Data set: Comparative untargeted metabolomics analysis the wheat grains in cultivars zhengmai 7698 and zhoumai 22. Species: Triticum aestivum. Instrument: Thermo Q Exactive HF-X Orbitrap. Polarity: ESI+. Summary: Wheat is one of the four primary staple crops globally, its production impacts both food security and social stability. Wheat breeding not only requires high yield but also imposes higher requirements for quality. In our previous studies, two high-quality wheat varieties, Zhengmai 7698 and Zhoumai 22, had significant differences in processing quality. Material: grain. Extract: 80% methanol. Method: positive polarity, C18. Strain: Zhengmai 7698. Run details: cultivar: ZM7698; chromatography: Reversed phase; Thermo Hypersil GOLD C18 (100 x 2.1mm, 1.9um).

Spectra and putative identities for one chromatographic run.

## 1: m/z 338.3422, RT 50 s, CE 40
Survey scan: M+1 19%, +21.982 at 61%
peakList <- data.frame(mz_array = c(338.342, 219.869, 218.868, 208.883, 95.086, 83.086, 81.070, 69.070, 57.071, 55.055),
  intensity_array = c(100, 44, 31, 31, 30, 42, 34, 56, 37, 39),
  ion = c("precursor", NA, NA, NA, "C7H11+", "C6H11+", "C6H9+", "C5H9+", "C4H9+", "C4H7+"))
Interpretation: Composition C22H44NO+; not identified further. Class: Fatty Acyls.

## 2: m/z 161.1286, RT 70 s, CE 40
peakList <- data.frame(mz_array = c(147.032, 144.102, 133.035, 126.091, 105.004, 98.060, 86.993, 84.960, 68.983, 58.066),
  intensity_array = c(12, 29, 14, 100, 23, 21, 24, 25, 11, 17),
  ion = c(NA, "C7H14NO2+ (NH3 lost)", NA, "C7H12NO+ (H2O + NH3 lost)", NA, "C5H8NO+ (C2H9NO lost)", NA, NA, NA, "C3H8N+"))
Interpretation: Composition C7H17N2O2+; not identified further.

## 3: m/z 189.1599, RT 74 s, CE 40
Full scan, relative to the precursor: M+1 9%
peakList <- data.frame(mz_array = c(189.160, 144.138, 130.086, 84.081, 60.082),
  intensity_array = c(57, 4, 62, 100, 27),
  ion = c("precursor", "C8H18NO+ (CH3NO lost)", "C6H12NO2+ (C3H9N lost)", "C5H10N+", "C3H10N+"))
Interpretation: Composition C9H21N2O2+; not identified further. Class: Carboxylic acids and derivatives.

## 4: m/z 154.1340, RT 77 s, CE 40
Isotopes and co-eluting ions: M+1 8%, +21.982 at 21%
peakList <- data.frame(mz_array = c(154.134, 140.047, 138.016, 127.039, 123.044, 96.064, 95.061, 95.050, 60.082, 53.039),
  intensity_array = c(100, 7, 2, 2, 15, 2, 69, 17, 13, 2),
  ion = c("precursor", NA, NA, NA, NA, NA, "C5H7N2+ (C3H9N lost)", NA, "C3H10N+ (C5H6N2 lost)", NA))
Interpretation: Composition C8H16N3+; not identified further. May be an in-source fragment.

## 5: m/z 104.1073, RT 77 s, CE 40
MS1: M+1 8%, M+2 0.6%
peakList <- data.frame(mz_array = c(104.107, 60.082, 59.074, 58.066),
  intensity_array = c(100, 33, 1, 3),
  ion = c("precursor", "C3H10N+ (C2H4O lost)", NA, "C3H8N+ (C2H6O lost)"))
Interpretation: Composition C5H14NO+; not identified further. Class: Organonitrogen compounds. May be an in-source fragment.

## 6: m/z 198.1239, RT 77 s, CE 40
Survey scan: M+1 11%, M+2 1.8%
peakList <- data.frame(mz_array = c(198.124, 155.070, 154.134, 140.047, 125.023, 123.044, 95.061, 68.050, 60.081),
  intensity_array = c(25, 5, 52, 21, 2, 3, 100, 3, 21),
  ion = c("precursor", NA, "C8H16N3+ (CO2 lost)", "C5H6N3O2+ (C4H10 lost)", NA, NA, "C5H7N2+", NA, "C3H10N+"))
Interpretation: Composition C9H16N3O2+; not identified further. Class: Carboxylic acids and derivatives.

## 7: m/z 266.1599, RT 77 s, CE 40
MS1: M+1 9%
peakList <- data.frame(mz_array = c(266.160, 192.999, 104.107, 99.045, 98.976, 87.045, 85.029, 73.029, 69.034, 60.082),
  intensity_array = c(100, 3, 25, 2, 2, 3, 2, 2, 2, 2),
  ion = c("precursor", NA, "C5H14NO+", "C5H7O2+", NA, "C4H7O2+", "C4H5O2+", "C3H5O2+", "C4H5O+", "C3H10N+"))
Interpretation: Composition C11H24NO6+; not identified further.

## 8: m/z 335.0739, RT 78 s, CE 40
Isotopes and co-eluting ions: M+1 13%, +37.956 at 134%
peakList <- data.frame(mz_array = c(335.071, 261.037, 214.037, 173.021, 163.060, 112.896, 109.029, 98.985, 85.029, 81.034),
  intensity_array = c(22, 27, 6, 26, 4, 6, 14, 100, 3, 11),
  ion = c("precursor", "C6H14O9P+ (C3H6O2 lost)", NA, "C3H10O6P+", "C6H11O5+", NA, "C6H5O2+", "H4O4P+", NA, "C5H5O+"))
Interpretation: C9H20O11P+; most likely C9H19O11P as [M+H]+. No structure assigned. Class: Glycerophospholipids.
Possible structures for C9H19O11P [M+H]+ (probability): Glycerylphosphoinositol, O=P(O)(OCC(O)CO)OC1C(O)C(O)C(O)C(O)C1O, p=0.39; O=P(O)(OCC(O)CO)OC1OC(CO)C(O)C(O)C1O, p=0.04; O=P(O)(OC(CO)CO)OC1C(O)C(O)C(O)C(O)C1O (in silico), p=0.03; none of these, p=0.54

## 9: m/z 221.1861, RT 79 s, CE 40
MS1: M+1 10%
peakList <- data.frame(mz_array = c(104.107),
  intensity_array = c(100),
  ion = c("C5H14NO+"))
Interpretation: Level 4: C10H25N2O3+.

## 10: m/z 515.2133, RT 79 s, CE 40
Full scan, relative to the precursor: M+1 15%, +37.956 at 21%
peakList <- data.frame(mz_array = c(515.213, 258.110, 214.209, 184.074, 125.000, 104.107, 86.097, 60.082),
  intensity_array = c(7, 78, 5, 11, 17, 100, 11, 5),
  ion = c("precursor", "C8H21NO6P+", NA, "C5H15NO4P+", "C2H6O4P+", "C5H14NO+", "C5H12N+", "C3H10N+"))
Interpretation: Composition C16H41N2O12P2+; not identified further. Class: Glycerophospholipids.

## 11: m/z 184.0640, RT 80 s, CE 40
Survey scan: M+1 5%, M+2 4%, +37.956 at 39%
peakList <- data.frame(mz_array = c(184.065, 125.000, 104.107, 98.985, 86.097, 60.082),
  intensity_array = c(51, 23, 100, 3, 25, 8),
  ion = c("precursor", NA, "C5H14NO+ (SO3 lost)", NA, "C5H12N+ (H2O4S lost)", "C3H10N+"))
Interpretation: Composition C5H14NO4S+; not identified further. Class: Organic sulfuric acids and derivatives.

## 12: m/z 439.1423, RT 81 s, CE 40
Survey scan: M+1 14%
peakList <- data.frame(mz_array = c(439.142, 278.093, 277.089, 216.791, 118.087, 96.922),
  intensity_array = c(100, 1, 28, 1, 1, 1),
  ion = c("precursor", NA, "C9H18NaO8+", NA, NA, NA))
Interpretation: C15H28NaO13+; most likely C15H28O13 as [M+Na]+. No structure assigned. Class: Glycerolipids.

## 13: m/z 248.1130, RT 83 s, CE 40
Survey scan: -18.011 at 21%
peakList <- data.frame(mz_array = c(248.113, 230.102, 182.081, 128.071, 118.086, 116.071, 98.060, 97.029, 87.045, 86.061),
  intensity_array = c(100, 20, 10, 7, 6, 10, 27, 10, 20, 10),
  ion = c("precursor", "C10H16NO5+ (H2O lost)", "C9H12NO3+ (CH6O3 lost)", "C6H10NO2+", "C5H12NO2+", "C5H10NO2+", "C5H8NO+", "C5H5O2+", "C4H7O2+", "C4H8NO+"))
Interpretation: Composition C10H18NO6+; not identified further.

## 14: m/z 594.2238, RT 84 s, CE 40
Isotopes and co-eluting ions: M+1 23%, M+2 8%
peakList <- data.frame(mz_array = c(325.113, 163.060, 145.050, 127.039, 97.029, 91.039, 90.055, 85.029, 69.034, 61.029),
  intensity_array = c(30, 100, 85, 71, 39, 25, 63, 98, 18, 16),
  ion = c("C12H21O10+", "C6H11O5+", "C6H9O4+", "C6H7O3+", "C5H5O2+", "C3H7O3+", NA, "C4H5O2+", "C4H5O+", "C2H5O2+"))
Interpretation: Composition C21H40NO18+; not identified further. Class: Organooxygen compounds.

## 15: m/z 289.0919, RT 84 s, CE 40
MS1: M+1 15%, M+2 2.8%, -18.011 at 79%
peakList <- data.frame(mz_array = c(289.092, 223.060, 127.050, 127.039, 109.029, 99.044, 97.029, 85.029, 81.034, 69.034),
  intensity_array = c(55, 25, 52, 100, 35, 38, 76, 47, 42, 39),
  ion = c("precursor", "C11H11O5+ (CH6O3 lost)", NA, "C6H7O3+", "C6H5O2+", "C5H7O2+", "C5H5O2+", "C4H5O2+", "C5H5O+", "C4H5O+"))
Interpretation: Composition C12H17O8+; not identified further.

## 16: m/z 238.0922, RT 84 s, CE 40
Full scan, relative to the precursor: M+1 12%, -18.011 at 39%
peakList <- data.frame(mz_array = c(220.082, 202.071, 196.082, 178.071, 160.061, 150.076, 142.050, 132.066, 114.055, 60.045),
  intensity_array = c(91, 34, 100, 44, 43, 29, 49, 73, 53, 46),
  ion = c("C8H14NO6+ (H2O lost)", "C8H12NO5+ (2 H2O lost)", "C6H14NO6+ (C2H2O lost)", "C6H12NO5+ (C2H4O2 lost)", "C6H10NO4+ (C2H6O3 lost)", "C5H12NO4+ (C3H4O3 lost)", "C6H8NO3+ (C2H8O4 lost)", "C5H10NO3+", "C5H8NO2+", "C2H6NO+"))
Interpretation: C8H16NO7+; most likely C8H15NO7 as [M+H]+. No structure assigned.
Possible structures for C8H15NO7 [M+H]+ (probability): N-acetyl-glucosaminic acid, CC(=O)NC(C(=O)O)C(O)C(O)C(O)CO, p=0.27; CC(=O)OC(C(N)C(=O)O)C(O)C(O)CO (in silico), p=0.04; CC(=O)OC(C(O)CO)C(O)C(N)C(=O)O (in silico), p=0.04; none of these, p=0.65

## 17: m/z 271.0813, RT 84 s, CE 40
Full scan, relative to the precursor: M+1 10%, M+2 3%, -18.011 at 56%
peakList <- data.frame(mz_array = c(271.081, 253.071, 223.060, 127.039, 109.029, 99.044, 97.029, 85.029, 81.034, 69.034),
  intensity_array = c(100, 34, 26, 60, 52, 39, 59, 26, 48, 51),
  ion = c("precursor", "C12H13O6+ (H2O lost)", "C11H11O5+ (CH4O2 lost)", "C6H7O3+", "C6H5O2+", "C5H7O2+", "C5H5O2+", "C4H5O2+", "C5H5O+", "C4H5O+"))
Interpretation: Composition C12H15O7+; not identified further.

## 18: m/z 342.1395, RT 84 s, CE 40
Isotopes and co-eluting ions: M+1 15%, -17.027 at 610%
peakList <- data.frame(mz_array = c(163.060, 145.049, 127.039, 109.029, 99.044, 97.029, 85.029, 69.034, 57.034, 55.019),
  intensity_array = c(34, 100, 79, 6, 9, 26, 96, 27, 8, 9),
  ion = c("C6H11O5+", "C6H9O4+", "C6H7O3+", "C6H5O2+", "C5H7O2+", "C5H5O2+", "C4H5O2+", "C4H5O+", "C3H5O+", "C3H3O+"))
Interpretation: C12H24NO10+; most likely C12H20O10 as [M+NH4]+. No structure assigned.
Possible structures for C12H20O10 [M+NH4]+ (probability): bis-fructose 2',1:2,1'-dianhydride, OCC1OC2(COC3(CO2)OC(CO)C(O)C3O)C(O)C1O, p=0.11; OCC1OC(O)C(O)C(O)C1OC1OC2COC(C2O)C1O, p=0.10; OCC1OC2OCC3(OCC(O)C(O)C3O)OC2C(O)C1O, p=0.10; OCC1OC2OC3C(OC(CO)C(O)C3O)OC2C(O)C1O, p=0.10; OCC1OC2OCC3(OC(CO)C(O)C3O)OC2C(O)C1O, p=0.09; none of these, p=0.50

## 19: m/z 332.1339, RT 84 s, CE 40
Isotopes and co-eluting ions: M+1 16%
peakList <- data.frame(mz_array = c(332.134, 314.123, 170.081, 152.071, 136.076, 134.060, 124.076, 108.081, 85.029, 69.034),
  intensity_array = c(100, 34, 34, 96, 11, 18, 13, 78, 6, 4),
  ion = c("precursor", "C14H20NO7+ (H2O lost)", "C8H12NO3+", "C8H10NO2+", "C8H10NO+", "C8H8NO+", "C7H10NO+", "C7H10N+", "C4H5O2+", "C4H5O+"))
Interpretation: Composition C14H22NO8+; not identified further. Class: Pyridines and derivatives.

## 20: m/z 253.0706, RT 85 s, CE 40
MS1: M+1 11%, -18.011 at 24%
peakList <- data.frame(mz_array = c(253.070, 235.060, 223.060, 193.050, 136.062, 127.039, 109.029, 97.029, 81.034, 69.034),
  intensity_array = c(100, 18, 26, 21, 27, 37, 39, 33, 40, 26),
  ion = c("precursor", "C12H11O5+ (H2O lost)", "C11H11O5+ (CH2O lost)", "C10H9O4+ (C2H4O2 lost)", NA, "C6H7O3+", "C6H5O2+", "C5H5O2+", "C5H5O+", "C4H5O+"))
Interpretation: Composition C12H13O6+; not identified further.

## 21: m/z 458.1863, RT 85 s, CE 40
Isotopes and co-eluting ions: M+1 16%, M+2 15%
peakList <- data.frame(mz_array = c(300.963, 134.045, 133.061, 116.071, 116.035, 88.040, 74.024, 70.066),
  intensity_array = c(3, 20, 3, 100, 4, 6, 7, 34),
  ion = c(NA, "C4H8NO4+", NA, "C5H10NO2+", NA, "C3H6NO2+", "C2H4NO2+", "C4H8N+"))
Interpretation: Composition C17H32NO13+; not identified further.

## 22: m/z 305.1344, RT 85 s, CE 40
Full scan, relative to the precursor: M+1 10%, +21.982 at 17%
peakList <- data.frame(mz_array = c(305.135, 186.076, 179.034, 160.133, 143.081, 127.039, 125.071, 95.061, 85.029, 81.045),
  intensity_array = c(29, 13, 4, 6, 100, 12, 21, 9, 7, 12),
  ion = c("precursor", "C8H12NO4+", NA, "C8H18NO2+", "C6H11N2O2+", "C6H7O3+", "C6H9N2O+", "C5H7N2+", "C4H5O2+", "C4H5N2+"))
Interpretation: C12H21N2O7+; most likely C12H20N2O7 as [M+H]+. No structure assigned.

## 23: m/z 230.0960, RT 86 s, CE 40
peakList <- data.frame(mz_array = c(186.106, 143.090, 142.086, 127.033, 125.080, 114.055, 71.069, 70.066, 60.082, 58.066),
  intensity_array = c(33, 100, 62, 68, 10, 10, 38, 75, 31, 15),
  ion = c("C8H16N3S+ (CO2 lost)", "C8H15S+ (CHN3O2 lost)", "C7H12NO2+ (C2H4N2S lost)", "C5H7N2S+", NA, "C5H8NO2+", NA, "C4H8N+", "C3H10N+", "C3H8N+"))
Interpretation: Composition C9H16N3O2S+; not identified further. Class: Carboxylic acids and derivatives.

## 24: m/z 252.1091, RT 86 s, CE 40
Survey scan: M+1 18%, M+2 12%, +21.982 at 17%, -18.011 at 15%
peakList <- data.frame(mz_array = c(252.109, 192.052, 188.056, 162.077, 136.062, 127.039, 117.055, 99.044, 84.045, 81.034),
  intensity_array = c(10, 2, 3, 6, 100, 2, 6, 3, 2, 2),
  ion = c("precursor", NA, NA, NA, "C5H6N5+", NA, "C5H9O3+", "C5H7O2+", NA, "C5H5O+"))
Interpretation: Level 2: Deoxyadenosine | C10H13N5O3 | [M+H]+ | Nc1ncnc2c1ncn2C1CC(O)C(CO)O1 The isomer cordycepin (Nc1ncnc2c1ncn2C1OC(CO)CC1O) fits about as well.

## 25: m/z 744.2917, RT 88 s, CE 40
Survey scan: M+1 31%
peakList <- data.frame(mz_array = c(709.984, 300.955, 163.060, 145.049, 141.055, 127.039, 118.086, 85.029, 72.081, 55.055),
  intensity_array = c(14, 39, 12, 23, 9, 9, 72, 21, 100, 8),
  ion = c(NA, "C5H3NO14+•", "C6H11O5+", "C6H9O4+", "C7H9O3+", "C6H7O3+", NA, "C4H5O2+", NA, "C4H7+"))
Interpretation: Level 4: C30H50NO20+.

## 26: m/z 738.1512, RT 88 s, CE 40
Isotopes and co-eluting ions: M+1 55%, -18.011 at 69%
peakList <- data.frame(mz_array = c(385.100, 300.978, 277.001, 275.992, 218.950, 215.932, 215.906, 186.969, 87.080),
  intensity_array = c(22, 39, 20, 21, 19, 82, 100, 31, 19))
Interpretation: No annotation.

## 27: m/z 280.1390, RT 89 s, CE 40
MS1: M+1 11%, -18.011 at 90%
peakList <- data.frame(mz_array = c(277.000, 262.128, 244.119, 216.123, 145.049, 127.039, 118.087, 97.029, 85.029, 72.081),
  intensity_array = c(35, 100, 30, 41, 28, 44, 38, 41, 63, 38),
  ion = c(NA, "C11H20NO6+ (H2O lost)", "C11H18NO5+ (2 H2O lost)", "C10H18NO4+ (CH2O2 + H2O lost)", "C6H9O4+", "C6H7O3+", "C5H12NO2+", "C5H5O2+", "C4H5O2+", "C4H10N+"))
Interpretation: Composition C11H22NO7+; not identified further.
Possible structures for C11H21NO7 [M+H]+ (probability): N-(1-deoxy-fructopyranos-1-yl)-valine betaine, CC(C)C(NCC1(O)OCC(O)C(O)C1O)C(=O)O, p=0.15; CC(C)C(N)C(=O)OCC1OC(O)C(O)C(O)C1O, p=0.10; N-(1-Deoxy-1-fructosyl)valine, CC(C)C(NCC1(O)OC(CO)C(O)C1O)C(=O)O, p=0.06; none of these, p=0.69

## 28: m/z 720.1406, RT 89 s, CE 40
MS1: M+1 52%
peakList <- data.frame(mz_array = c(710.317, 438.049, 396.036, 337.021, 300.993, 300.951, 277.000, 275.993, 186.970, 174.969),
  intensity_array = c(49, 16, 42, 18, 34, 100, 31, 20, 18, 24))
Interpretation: Unknown.

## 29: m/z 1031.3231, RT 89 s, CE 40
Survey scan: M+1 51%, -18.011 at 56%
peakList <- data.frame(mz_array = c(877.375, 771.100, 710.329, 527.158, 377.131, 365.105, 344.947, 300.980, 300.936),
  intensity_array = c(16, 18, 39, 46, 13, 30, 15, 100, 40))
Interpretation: Not annotated.

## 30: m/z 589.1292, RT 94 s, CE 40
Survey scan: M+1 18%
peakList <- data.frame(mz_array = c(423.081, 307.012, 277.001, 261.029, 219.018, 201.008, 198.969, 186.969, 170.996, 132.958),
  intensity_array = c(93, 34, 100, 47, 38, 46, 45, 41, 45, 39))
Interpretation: Unknown.

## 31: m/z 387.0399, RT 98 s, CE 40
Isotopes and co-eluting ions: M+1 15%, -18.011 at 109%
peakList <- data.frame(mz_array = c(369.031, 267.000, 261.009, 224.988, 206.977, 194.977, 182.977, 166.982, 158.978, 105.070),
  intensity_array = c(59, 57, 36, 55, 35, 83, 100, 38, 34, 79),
  ion = c("C11H13O14+ (H2O lost)", "C7H7O11+", "C5H9O12+", "C5H5O10+", "C5H3O9+", "C4H3O9+", "C3H3O9+", "C3H3O8+", "CH3O9+", NA))
Interpretation: Level 4: C11H15O15+.

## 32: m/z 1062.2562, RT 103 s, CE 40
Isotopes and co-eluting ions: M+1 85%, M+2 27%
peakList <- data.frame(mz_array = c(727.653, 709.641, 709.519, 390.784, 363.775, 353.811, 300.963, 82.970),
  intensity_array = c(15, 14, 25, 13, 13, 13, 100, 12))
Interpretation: Unknown.

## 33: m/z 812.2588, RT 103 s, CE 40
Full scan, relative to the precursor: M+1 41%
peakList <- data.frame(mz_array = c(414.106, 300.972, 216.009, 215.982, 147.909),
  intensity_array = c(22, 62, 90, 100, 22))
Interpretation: Not annotated.

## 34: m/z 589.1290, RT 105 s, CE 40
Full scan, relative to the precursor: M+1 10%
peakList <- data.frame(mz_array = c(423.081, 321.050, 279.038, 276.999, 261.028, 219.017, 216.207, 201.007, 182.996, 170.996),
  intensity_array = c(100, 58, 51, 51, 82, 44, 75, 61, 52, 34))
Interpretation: No annotation.

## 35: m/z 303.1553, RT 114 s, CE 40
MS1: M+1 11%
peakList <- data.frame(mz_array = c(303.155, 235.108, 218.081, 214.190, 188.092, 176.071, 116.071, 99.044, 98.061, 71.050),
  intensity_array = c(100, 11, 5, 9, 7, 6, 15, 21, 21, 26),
  ion = c("precursor", "C12H15N2O3+ (CH8O3 lost)", "C12H12NO3+ (CH11NO3 lost)", NA, "C8H14NO4+", "C10H10NO2+", "C5H10NO2+", "C5H7O2+", "C5H8NO+", "C4H7O+"))
Interpretation: Composition C13H23N2O6+; not identified further. Class: Carboxylic acids and derivatives.

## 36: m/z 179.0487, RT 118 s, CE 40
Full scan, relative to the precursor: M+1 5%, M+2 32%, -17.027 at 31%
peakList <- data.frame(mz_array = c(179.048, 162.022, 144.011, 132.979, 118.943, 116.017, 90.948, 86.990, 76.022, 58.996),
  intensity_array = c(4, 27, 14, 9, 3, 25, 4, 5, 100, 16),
  ion = c("precursor", "C5H8NO3S+ (NH3 lost)", "C5H6NO2S+ (H2O + NH3 lost)", NA, NA, "C4H6NOS+ (CH5NO2 lost)", NA, "C3H3OS+ (C2H8N2O2 lost)", "C2H6NS+", "C2H3S+"))
Interpretation: Tentative: Cys-gly (C5H10N2O3S, [M+H]+), SCC(N)C(O)=NCC(=O)O, or a close isomer. Compound class: Organic acids and derivatives / Carboxylic acids and derivatives.

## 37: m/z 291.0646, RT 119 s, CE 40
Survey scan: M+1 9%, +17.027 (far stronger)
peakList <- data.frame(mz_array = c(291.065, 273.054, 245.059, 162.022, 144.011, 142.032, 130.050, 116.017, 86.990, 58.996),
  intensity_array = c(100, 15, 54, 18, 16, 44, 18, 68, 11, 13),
  ion = c("precursor", "C10H13N2O5S+ (H2O lost)", "C9H13N2O4S+ (CH2O2 lost)", "C5H8NO3S+", "C5H6NO2S+", "C6H8NOS+", "C5H8NO3+", "C4H6NOS+", "C3H3OS+", "C2H3S+"))
Interpretation: Ion formula probably C10H15N2O6S+.

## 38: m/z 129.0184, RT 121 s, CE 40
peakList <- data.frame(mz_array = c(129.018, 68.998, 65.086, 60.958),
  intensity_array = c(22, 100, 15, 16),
  ion = c("precursor", "C3HO2+ (C2H4O2 lost)", NA, NA))
Interpretation: Composition C5H5O4+; not identified further. May be an in-source fragment.
